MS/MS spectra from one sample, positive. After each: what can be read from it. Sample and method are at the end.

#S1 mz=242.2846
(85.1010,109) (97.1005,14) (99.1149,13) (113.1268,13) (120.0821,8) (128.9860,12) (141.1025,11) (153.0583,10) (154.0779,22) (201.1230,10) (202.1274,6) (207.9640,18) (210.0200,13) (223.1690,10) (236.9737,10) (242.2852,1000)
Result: Composition C16H36N+; not identified further. Likely class: Organonitrogen compounds. Confidence 0.99. Eluted at 4.6 min.
Fragment ions: 85.1010: C6H13+; 97.1005: C7H13+; 242.2852: precursor

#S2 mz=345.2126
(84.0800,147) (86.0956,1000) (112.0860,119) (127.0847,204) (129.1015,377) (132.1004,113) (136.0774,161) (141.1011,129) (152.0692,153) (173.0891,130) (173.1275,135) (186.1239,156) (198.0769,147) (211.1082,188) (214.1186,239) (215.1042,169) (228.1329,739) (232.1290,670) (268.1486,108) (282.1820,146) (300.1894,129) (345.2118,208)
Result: Likely formula C15H28N4O5 ([M+H]+, ion C15H29N4O5+). Confidence 0.92. Eluted at 2.1 min.
Fragment ions: 84.0800: C5H10N+; 86.0956: C5H12N+; 112.0860: C5H10N3+; 141.1011: C7H13N2O+; 152.0692: C8H10NO2+; 173.1275: C8H17N2O2+; 186.1239: C8H16N3O2+; 198.0769: C12H10N2O+•; 211.1082: C10H15N2O3+; 214.1186: C9H16N3O3+; 228.1329: C10H18N3O3+; 232.1290: C9H18N3O4+; 282.1820: C14H24N3O3+ (CH5NO2 lost); 300.1894: C14H26N3O4+ (CH3NO lost); 345.2118: precursor

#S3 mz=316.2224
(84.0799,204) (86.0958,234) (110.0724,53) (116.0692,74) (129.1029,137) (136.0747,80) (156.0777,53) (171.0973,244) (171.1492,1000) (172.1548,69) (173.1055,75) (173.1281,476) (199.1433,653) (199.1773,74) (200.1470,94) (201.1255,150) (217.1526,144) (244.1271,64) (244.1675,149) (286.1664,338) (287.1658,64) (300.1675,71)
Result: Likely formula C15H29N3O4 ([M+H]+, ion C15H30N3O4+). Confidence 0.96. Eluted at 1.7 min.
Fragment ions: 84.0799: C5H10N+; 86.0958: C5H12N+; 116.0692: C5H10NO2+; 136.0747: C8H10NO+; 171.1492: C9H19N2O+; 173.1055: C11H13N2+; 173.1281: C8H17N2O2+; 199.1433: C10H19N2O2+; 217.1526: C10H21N2O3+ (C5H9NO lost); 244.1271: C10H18N3O4+ (C5H12 lost)

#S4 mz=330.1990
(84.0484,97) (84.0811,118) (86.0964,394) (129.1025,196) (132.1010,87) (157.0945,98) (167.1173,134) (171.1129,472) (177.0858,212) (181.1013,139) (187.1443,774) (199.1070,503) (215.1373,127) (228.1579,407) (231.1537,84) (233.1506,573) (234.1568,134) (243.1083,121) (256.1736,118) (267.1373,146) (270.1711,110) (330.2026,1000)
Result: Likely formula C15H27N3O5 ([M+H]+, ion C15H28N3O5+). Confidence 0.93. Eluted at 1.6 min.
Fragment ions: 84.0811: C5H10N+; 86.0964: C5H12N+; 132.1010: C6H14NO2+; 167.1173: C9H15N2O+; 171.1129: C8H15N2O2+; 177.0858: C6H13N2O4+; 181.1013: C14H13+; 187.1443: C9H19N2O2+; 199.1070: C9H15N2O3+; 215.1373: C10H19N2O3+; 228.1579: C12H22NO3+; 233.1506: C13H19N3O+•; 243.1083: C11H17NO5+•

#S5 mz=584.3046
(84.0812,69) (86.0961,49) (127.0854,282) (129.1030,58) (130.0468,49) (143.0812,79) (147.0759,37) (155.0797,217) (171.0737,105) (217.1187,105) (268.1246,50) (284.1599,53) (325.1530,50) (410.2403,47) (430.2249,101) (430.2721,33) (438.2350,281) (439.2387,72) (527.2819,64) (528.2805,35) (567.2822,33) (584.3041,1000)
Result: Likely formula C25H41N7O9 ([M+H]+, ion C25H42N7O9+). Likely class: Polypeptides. Confidence 0.94. Eluted at 1.4 min.
Fragment ions: 84.0812: C5H10N+; 86.0961: C5H12N+; 127.0854: C6H11N2O+; 143.0812: C6H11N2O2+; 147.0759: C5H11N2O3+; 155.0797: C5H9N5O+•; 171.0737: C5H9N5O2+•; 268.1246: C7H18N5O6+; 325.1530: C16H23NO6+•; 438.2350: C20H32N5O6+; 527.2819: C23H39N6O8+ (C2H3NO lost); 528.2805: C24H40N4O9+•; 584.3041: precursor

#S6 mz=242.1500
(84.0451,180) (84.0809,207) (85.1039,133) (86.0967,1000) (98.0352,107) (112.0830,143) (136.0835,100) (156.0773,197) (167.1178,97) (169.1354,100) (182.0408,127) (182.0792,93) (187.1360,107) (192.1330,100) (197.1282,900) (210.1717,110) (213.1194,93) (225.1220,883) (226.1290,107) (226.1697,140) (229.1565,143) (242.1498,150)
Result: Likely formula C11H19N3O3 ([M+H]+, ion C11H20N3O3+). Likely class: Carboxylic acids and derivatives. Confidence 0.79. Eluted at 1.1 min.
Structure candidates for C11H19N3O3 [M+H]+, most likely first: 0.14 CC(C)CC1NC(=O)C(CCC(N)=O)NC1=O; 0.03 CC(C)CC(N)C(=O)N1CC(=O)NC(=O)C1C; 0.83 other
Fragment ions: 84.0451: C4H6NO+; 84.0809: C5H10N+; 86.0967: C5H12N+; 98.0352: C3H4N3O+; 167.1178: C9H15N2O+ (C2H5NO2 lost); 182.0792: C9H12NO3+ (C2H8N2 lost); 192.1330: C7H18N3O3+ (C4H2 lost); 197.1282: C10H17N2O2+ (CH3NO lost); 225.1220: C11H17N2O3+ (NH3 lost); 226.1290: C11H18N2O3+•; 242.1498: precursor

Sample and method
Source given for the study: Homo sapiens
Instrument: maXis
Method: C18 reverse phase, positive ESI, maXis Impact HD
Extract: SPE, 100% methanol elution
Setting: aerobic
Material: culture supernatant
Medium: reinforced clostridial medium
Project: HMP cultures full set
